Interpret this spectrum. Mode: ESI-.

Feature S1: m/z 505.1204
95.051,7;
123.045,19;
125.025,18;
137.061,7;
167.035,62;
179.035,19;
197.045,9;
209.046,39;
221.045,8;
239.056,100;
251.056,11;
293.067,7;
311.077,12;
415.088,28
Likely formula C20H26O15 ([M-H]-, ion C20H25O15-). CE 27.5.
Peak formulas, by exact mass: 415.088 C17H19O12- (C3H6O3 lost); 311.077 C14H15O8-; 293.067 C14H13O7-; 251.056 C12H11O6-; 239.056 C11H11O6-; 221.045 C11H9O5-; 209.046 C10H9O5-; 197.045 C9H9O5-; 179.035 C9H7O4-; 167.035 C8H7O4-; 137.061 C8H9O2-; 125.025 C6H5O3-; 123.045 C7H7O2-; 95.051 C6H7O-

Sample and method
Organism listed for the study: Scutellaria barbata
Mass spectrometer: Q Exactive
Study: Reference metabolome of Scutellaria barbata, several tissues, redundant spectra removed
